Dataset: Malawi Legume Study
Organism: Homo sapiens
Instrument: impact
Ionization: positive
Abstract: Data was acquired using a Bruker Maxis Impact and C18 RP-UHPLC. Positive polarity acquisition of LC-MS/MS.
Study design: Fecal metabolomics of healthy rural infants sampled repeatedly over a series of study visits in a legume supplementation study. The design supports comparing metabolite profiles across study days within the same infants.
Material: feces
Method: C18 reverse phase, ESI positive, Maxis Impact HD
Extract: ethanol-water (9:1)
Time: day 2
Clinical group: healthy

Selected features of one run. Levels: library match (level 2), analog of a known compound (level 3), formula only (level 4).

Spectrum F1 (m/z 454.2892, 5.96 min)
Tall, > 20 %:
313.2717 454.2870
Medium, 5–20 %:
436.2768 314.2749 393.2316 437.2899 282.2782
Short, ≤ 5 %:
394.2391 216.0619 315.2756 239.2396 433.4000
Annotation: Ion formula C21H45NO7P+; adduct and structure open. Likely class: Glycerophospholipids.
Annotated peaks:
  m/z 282.2782 C18H36NO+
  m/z 313.2717 C19H37O3+

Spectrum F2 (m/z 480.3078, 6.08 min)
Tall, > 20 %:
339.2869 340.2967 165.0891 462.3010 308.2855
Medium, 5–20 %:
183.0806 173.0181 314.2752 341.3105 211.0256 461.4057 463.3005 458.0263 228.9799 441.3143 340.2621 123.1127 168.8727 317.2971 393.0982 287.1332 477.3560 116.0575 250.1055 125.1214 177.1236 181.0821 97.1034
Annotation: [M+H]+ of LPE 18:1, C23H46NO7P (rule-based lipid annotation).
Annotated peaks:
  m/z 183.0806 C13H11O+
  m/z 339.2869 C21H39O3+
  m/z 340.2621 C16H39NO4P+
  m/z 462.3010 C23H45NO6P+ loss of H2O

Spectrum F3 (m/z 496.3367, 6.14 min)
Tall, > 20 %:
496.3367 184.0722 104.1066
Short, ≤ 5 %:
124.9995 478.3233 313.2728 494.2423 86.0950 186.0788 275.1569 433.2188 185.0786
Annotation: Ion formula C24H51NO7P+; adduct and structure open. Likely class: Glycerophospholipids.
Annotated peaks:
  m/z 104.1066 C5H14NO+
  m/z 124.9995 C2H6O4P+
  m/z 184.0722 C5H15NO4P+
  m/z 313.2728 C19H37O3+
  m/z 496.3367 C24H51NO7P+ (precursor)

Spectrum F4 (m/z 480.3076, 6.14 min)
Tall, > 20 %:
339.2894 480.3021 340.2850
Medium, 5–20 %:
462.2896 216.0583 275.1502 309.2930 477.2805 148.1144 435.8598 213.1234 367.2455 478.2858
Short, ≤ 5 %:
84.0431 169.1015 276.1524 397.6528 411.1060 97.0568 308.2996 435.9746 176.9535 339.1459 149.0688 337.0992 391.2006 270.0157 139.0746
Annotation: Level 3: LPE 18:1 | C23H46NO7P | [M+H]+.
Annotated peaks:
  m/z 169.1015 C13H13+
  m/z 339.2894 C21H39O3+
  m/z 340.2850 C20H38NO3+

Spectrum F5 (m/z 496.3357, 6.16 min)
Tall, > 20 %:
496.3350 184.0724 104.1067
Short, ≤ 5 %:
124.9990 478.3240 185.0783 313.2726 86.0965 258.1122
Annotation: C24H50NO7P, seen as [M+H]+: LPC 16:0. Class: lysophosphatidylcholine.
Annotated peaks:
  m/z 86.0965 C5H12N+
  m/z 104.1067 C5H14NO+
  m/z 124.9990 C2H6O4P+
  m/z 184.0724 C5H15NO4P+
  m/z 313.2726 C19H37O3+
  m/z 496.3350 C24H51NO7P+ (precursor)

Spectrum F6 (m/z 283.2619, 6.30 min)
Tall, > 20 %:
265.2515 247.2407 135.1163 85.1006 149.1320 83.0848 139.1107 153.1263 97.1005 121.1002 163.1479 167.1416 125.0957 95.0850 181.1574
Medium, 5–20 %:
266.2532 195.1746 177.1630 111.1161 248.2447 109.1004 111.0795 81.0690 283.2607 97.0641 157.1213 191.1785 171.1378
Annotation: Ion formula C18H35O2+; adduct and structure open.
Annotated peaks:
  m/z 81.0690 C6H9+
  m/z 83.0848 C6H11+
  m/z 85.1006 C6H13+
  m/z 95.0850 C7H11+
  m/z 97.0641 C6H9O+
  m/z 97.1005 C7H13+
  m/z 109.1004 C8H13+
  m/z 111.0795 C7H11O+
  m/z 111.1161 C8H15+
  m/z 121.1002 C9H13+
  m/z 125.0957 C8H13O+
  m/z 135.1163 C10H15+
  m/z 139.1107 C9H15O+
  m/z 149.1320 C11H17+
  m/z 153.1263 C10H17O+
  m/z 157.1213 C9H17O2+
  m/z 171.1378 C10H19O2+
  m/z 181.1574 C12H21O+
  m/z 195.1746 C13H23O+ loss of C5H12O
  m/z 247.2407 C18H31+ loss of 2 H2O
  m/z 265.2515 C18H33O+ loss of H2O
  m/z 283.2607 C18H35O2+ (precursor)

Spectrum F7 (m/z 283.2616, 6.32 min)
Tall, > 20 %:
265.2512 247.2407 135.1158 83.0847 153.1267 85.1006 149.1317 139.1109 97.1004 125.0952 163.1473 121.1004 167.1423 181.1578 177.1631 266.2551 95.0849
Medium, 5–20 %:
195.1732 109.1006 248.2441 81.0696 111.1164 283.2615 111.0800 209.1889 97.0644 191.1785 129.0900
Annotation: Ion formula C18H35O2+; adduct and structure open.
Annotated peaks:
  m/z 81.0696 C6H9+
  m/z 83.0847 C6H11+
  m/z 85.1006 C6H13+
  m/z 95.0849 C7H11+
  m/z 97.0644 C6H9O+
  m/z 97.1004 C7H13+
  m/z 109.1006 C8H13+
  m/z 111.0800 C7H11O+
  m/z 111.1164 C8H15+
  m/z 121.1004 C9H13+
  m/z 125.0952 C8H13O+
  m/z 129.0900 C7H13O2+
  m/z 135.1158 C10H15+
  m/z 139.1109 C9H15O+
  m/z 149.1317 C11H17+
  m/z 153.1267 C10H17O+
  m/z 167.1423 C11H19O+
  m/z 181.1578 C12H21O+
  m/z 195.1732 C13H23O+ loss of C5H12O
  m/z 209.1889 C14H25O+ loss of C4H10O
  m/z 247.2407 C18H31+ loss of 2 H2O
  m/z 265.2512 C18H33O+ loss of H2O
  m/z 283.2615 C18H35O2+ (precursor)

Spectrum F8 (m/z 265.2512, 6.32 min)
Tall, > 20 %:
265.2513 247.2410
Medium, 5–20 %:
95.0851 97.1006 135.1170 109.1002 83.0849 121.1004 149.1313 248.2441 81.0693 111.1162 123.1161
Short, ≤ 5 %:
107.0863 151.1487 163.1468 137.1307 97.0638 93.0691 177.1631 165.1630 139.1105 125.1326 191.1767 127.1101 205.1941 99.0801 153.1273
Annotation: Ion formula C18H33O+; adduct and structure open. Likely class: Fatty Acyls.
Annotated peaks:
  m/z 81.0693 C6H9+
  m/z 83.0849 C6H11+
  m/z 93.0691 C7H9+
  m/z 95.0851 C7H11+
  m/z 97.0638 C6H9O+
  m/z 97.1006 C7H13+
  m/z 99.0801 C6H11O+
  m/z 107.0863 C8H11+
  m/z 109.1002 C8H13+
  m/z 111.1162 C8H15+
  m/z 121.1004 C9H13+
  m/z 123.1161 C9H15+
  m/z 125.1326 C9H17+
  m/z 135.1170 C10H15+
  m/z 149.1313 C11H17+
  m/z 151.1487 C11H19+
  m/z 153.1273 C10H17O+
  m/z 165.1630 C12H21+
  m/z 177.1631 C13H21+ loss of C5H12O
  m/z 205.1941 C15H25+ loss of C3H8O
  m/z 247.2410 C18H31+ loss of H2O
  m/z 265.2513 C18H33O+ (precursor)

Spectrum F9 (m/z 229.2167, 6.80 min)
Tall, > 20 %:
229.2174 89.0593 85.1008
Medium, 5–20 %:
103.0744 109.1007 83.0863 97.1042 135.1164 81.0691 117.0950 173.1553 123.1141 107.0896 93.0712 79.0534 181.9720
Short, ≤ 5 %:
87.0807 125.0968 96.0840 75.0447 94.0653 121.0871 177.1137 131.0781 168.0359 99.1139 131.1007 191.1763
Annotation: Ion formula C14H29O2+; adduct and structure open. Likely class: Fatty Acyls.
Annotated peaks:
  m/z 75.0447 C3H7O2+
  m/z 79.0534 C6H7+
  m/z 81.0691 C6H9+
  m/z 83.0863 C6H11+
  m/z 85.1008 C6H13+
  m/z 87.0807 C5H11O+
  m/z 93.0712 C7H9+
  m/z 103.0744 C5H11O2+
  m/z 109.1007 C8H13+
  m/z 125.0968 C8H13O+
  m/z 229.2174 C14H29O2+ (precursor)

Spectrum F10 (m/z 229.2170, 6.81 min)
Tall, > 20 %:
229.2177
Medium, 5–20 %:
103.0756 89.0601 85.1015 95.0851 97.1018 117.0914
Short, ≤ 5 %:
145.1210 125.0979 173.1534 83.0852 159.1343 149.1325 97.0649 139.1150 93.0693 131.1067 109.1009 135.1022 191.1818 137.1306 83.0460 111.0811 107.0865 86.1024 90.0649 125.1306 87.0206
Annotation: Ion formula C14H29O2+; adduct and structure open. Likely class: Fatty Acyls.
Annotated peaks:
  m/z 83.0852 C6H11+
  m/z 85.1015 C6H13+
  m/z 93.0693 C7H9+
  m/z 95.0851 C7H11+
  m/z 97.0649 C6H9O+
  m/z 97.1018 C7H13+
  m/z 103.0756 C5H11O2+
  m/z 107.0865 C8H11+
  m/z 109.1009 C8H13+
  m/z 111.0811 C7H11O+
  m/z 117.0914 C6H13O2+
  m/z 131.1067 C7H15O2+ loss of C7H14
  m/z 149.1325 C11H17+ loss of C3H12O2
  m/z 173.1534 C10H21O2+ loss of C4H8
  m/z 229.2177 C14H29O2+ (precursor)

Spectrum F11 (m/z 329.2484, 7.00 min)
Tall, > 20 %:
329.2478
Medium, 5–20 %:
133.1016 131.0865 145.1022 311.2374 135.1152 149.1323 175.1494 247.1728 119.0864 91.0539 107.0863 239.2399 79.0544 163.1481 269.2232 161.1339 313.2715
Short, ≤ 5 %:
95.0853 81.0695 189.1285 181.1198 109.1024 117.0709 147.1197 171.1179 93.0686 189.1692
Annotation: Ion formula C22H33O2+; adduct and structure open.
Annotated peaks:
  m/z 79.0544 C6H7+
  m/z 81.0695 C6H9+
  m/z 91.0539 C7H7+
  m/z 95.0853 C7H11+
  m/z 107.0863 C8H11+
  m/z 109.1024 C8H13+
  m/z 117.0709 C9H9+
  m/z 119.0864 C9H11+
  m/z 131.0865 C10H11+
  m/z 133.1016 C10H13+
  m/z 145.1022 C11H13+
  m/z 149.1323 C11H17+
  m/z 161.1339 C12H17+
  m/z 163.1481 C12H19+
  m/z 171.1179 C13H15+
  m/z 175.1494 C13H19+
  m/z 189.1285 C13H17O+
  m/z 311.2374 C22H31O+ loss of H2O
  m/z 329.2478 C22H33O2+ (precursor)

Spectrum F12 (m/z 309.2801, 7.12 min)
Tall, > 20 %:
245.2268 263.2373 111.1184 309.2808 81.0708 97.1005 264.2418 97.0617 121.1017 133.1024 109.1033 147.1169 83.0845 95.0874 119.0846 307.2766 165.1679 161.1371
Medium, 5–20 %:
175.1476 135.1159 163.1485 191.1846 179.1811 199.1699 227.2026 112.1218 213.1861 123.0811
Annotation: Ion C20H37O2+, likely [M+H]+ of C20H36O2; structure open. Likely class: Fatty Acyls.
Annotated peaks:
  m/z 81.0708 C6H9+
  m/z 83.0845 C6H11+
  m/z 97.1005 C7H13+
  m/z 119.0846 C9H11+
  m/z 121.1017 C9H13+
  m/z 123.0811 C8H11O+
  m/z 133.1024 C10H13+
  m/z 135.1159 C10H15+
  m/z 147.1169 C11H15+
  m/z 163.1485 C12H19+
  m/z 199.1699 C12H23O2+
  m/z 213.1861 C13H25O2+ loss of C7H12
  m/z 245.2268 C18H29+ loss of C2H8O2
  m/z 263.2373 C18H31O+ loss of C2H6O
  m/z 309.2808 C20H37O2+ (precursor)

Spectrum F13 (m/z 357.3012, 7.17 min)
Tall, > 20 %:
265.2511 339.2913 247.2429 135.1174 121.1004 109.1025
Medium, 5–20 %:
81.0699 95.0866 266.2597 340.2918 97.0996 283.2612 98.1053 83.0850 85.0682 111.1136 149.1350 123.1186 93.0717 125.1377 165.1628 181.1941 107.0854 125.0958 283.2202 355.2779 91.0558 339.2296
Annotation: [M+H]+ of C21H40O4. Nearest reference: MG 18:1; the fit is partial. Compound class: monoacylglycerol.
Annotated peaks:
  m/z 81.0699 C6H9+
  m/z 83.0850 C6H11+
  m/z 95.0866 C7H11+
  m/z 107.0854 C8H11+
  m/z 109.1025 C8H13+
  m/z 121.1004 C9H13+
  m/z 125.0958 C8H13O+
  m/z 135.1174 C10H15+
  m/z 165.1628 C12H21+
  m/z 247.2429 C18H31+
  m/z 265.2511 C18H33O+ loss of C3H8O3
  m/z 283.2612 C18H35O2+ loss of C3H6O2
  m/z 339.2913 C21H39O3+ loss of H2O

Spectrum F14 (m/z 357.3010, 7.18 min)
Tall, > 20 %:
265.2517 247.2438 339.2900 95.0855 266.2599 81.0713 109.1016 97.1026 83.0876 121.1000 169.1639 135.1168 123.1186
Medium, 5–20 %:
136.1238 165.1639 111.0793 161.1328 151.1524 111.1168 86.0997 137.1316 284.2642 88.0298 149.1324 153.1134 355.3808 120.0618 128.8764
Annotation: Level 3: C21H40O4 | [M+H]+ | MG 18:1 or isomer. Compound class: monoacylglycerol.
Annotated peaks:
  m/z 95.0855 C7H11+
  m/z 109.1016 C8H13+
  m/z 111.0793 C7H11O+
  m/z 111.1168 C8H15+
  m/z 121.1000 C9H13+
  m/z 135.1168 C10H15+
  m/z 137.1316 C10H17+
  m/z 149.1324 C11H17+
  m/z 165.1639 C12H21+
  m/z 247.2438 C18H31+
  m/z 265.2517 C18H33O+ loss of C3H8O3
  m/z 339.2900 C21H39O3+ loss of H2O

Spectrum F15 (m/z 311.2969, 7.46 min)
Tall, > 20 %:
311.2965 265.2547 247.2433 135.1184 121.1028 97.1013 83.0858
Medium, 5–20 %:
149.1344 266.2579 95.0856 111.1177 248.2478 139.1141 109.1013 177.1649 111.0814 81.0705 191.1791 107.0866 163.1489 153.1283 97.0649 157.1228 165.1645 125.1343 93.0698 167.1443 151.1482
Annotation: Ion C20H39O2+, likely [M+H]+ of C20H38O2; structure open. Likely class: Fatty Acyls.
Annotated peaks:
  m/z 81.0705 C6H9+
  m/z 83.0858 C6H11+
  m/z 93.0698 C7H9+
  m/z 95.0856 C7H11+
  m/z 97.0649 C6H9O+
  m/z 97.1013 C7H13+
  m/z 107.0866 C8H11+
  m/z 109.1013 C8H13+
  m/z 111.0814 C7H11O+
  m/z 111.1177 C8H15+
  m/z 151.1482 C11H19+
  m/z 153.1283 C10H17O+
  m/z 157.1228 C9H17O2+
  m/z 163.1489 C12H19+
  m/z 165.1645 C12H21+
  m/z 167.1443 C11H19O+
  m/z 247.2433 C18H31+ loss of C2H8O2
  m/z 265.2547 C18H33O+ loss of C2H6O
  m/z 311.2965 C20H39O2+ (precursor)

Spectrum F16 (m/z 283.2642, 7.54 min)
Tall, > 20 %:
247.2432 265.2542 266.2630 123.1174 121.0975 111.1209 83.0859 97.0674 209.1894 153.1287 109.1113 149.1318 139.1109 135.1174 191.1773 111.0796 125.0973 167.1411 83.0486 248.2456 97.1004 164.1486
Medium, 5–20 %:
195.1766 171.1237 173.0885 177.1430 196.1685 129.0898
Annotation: Ion formula C18H35O2+; adduct and structure open.
Annotated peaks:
  m/z 83.0486 C5H7O+
  m/z 83.0859 C6H11+
  m/z 97.1004 C7H13+
  m/z 111.0796 C7H11O+
  m/z 123.1174 C9H15+
  m/z 125.0973 C8H13O+
  m/z 129.0898 C7H13O2+
  m/z 135.1174 C10H15+
  m/z 139.1109 C9H15O+
  m/z 149.1318 C11H17+
  m/z 153.1287 C10H17O+
  m/z 209.1894 C14H25O+ loss of C4H10O
  m/z 247.2432 C18H31+ loss of 2 H2O
  m/z 265.2542 C18H33O+ loss of H2O

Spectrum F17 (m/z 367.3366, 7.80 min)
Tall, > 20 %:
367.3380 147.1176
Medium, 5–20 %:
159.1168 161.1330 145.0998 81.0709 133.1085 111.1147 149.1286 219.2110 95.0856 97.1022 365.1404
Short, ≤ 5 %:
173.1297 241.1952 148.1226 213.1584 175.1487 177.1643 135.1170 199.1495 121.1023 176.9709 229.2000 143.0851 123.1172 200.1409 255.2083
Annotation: Ion formula C27H43+; adduct and structure open. Likely class: Steroids and steroid derivatives.
Annotated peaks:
  m/z 81.0709 C6H9+
  m/z 95.0856 C7H11+
  m/z 97.1022 C7H13+
  m/z 121.1023 C9H13+
  m/z 123.1172 C9H15+
  m/z 135.1170 C10H15+
  m/z 143.0851 C11H11+
  m/z 147.1176 C11H15+
  m/z 159.1168 C12H15+
  m/z 161.1330 C12H17+
  m/z 175.1487 C13H19+
  m/z 177.1643 C13H21+
  m/z 199.1495 C15H19+
  m/z 219.2110 C16H27+
  m/z 241.1952 C18H25+
  m/z 367.3380 C27H43+ (precursor)
Possible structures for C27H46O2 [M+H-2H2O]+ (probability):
  22R-hydroxycholesterol (LMST01010086), CC(C)CCC(O)C(C)C1CCC2C3CC=C4CC(O)CCC4(C)C3CCC12C 0.24
  20S-Hydroxycholesterol, CC(C)CCCC(C)(O)C1CCC2C3CC=C4CC(O)CCC4(C)C3CCC21C 0.06
  none of these 0.70

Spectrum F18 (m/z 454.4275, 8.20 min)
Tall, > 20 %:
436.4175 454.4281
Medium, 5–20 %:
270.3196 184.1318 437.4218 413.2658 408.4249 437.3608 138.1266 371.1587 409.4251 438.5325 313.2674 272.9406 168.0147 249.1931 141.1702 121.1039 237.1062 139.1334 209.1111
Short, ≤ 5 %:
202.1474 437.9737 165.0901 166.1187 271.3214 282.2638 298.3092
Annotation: Ion formula C28H56NO3+; adduct and structure open.
Annotated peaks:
  m/z 138.1266 C9H16N+
  m/z 165.0901 C10H13O2+
  m/z 298.3092 C19H40NO+
  m/z 436.4175 C28H54NO2+ loss of H2O
  m/z 454.4281 C28H56NO3+ (precursor)
Possible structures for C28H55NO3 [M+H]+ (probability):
  10-(octadecylamino)-10-oxodecanoic acid, CCCCCCCCCCCCCCCCCCNC(=O)CCCCCCCCC(=O)O 0.14
  none of these 0.86

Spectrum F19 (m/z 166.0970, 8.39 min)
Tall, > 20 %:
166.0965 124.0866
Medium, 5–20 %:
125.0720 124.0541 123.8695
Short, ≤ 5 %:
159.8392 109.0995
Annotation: Ion C8H12N3O+, likely [M+H]+ of C8H11N3O; structure open. Likely class: Organonitrogen compounds.
Annotated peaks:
  m/z 124.0866 C6H10N3+ loss of C2H2O
  m/z 125.0720 C6H9N2O+ loss of C2H3N
  m/z 166.0965 C8H12N3O+ (precursor)
Possible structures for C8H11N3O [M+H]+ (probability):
  N-(4,6-dimethylpyrimidin-2-yl)acetamide, CC(=O)Nc1nc(C)cc(C)n1 0.05
  N-(2,5-dimethylpyrimidin-4-yl)acetamide, CC(=O)Nc1nc(C)ncc1C (in silico) 0.05
  none of these 0.90

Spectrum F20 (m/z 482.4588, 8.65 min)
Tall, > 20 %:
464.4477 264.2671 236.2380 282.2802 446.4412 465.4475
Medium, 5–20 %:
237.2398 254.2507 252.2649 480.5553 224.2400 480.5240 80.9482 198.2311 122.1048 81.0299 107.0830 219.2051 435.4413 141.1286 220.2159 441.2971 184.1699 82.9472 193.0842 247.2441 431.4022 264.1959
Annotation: ceramide; Cer 30:1;O2; C30H59NO3; [M+H]+.
Annotated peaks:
  m/z 141.1286 C9H17O+
  m/z 184.1699 C11H22NO+
  m/z 236.2380 C16H30N+
  m/z 247.2441 C18H31+
  m/z 264.2671 C18H34N+
  m/z 282.2802 C18H36NO+
  m/z 464.4477 C30H58NO2+ loss of H2O

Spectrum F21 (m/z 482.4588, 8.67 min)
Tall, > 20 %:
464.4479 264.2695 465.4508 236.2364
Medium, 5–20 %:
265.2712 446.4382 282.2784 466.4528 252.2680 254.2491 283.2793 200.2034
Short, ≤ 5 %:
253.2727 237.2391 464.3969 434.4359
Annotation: [M+H]+ of Cer 18:1;O2/12:0, C30H59NO3 (rule-based lipid annotation).
Annotated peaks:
  m/z 236.2364 C16H30N+
  m/z 252.2680 C17H34N+
  m/z 254.2491 C16H32NO+
  m/z 264.2695 C18H34N+
  m/z 282.2784 C18H36NO+
  m/z 446.4382 C30H56NO+ loss of 2 H2O
  m/z 464.4479 C30H58NO2+ loss of H2O

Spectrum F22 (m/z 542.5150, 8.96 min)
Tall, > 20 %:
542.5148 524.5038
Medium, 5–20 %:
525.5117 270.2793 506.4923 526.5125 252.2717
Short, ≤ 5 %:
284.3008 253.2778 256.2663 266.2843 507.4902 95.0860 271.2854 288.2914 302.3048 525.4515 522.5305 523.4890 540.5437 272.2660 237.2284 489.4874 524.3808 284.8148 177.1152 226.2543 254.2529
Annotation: Ion C33H68NO4+, likely [M+H]+ of C33H67NO4; structure open. Likely class: Sphingolipids.
Annotated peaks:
  m/z 95.0860 C7H11+
  m/z 266.2843 C18H36N+
  m/z 270.2793 C17H36NO+
  m/z 288.2914 C17H38NO2+
  m/z 302.3048 C18H40NO2+
  m/z 506.4923 C33H64NO2+ loss of 2 H2O
  m/z 524.5038 C33H66NO3+ loss of H2O
  m/z 542.5148 C33H68NO4+ (precursor)
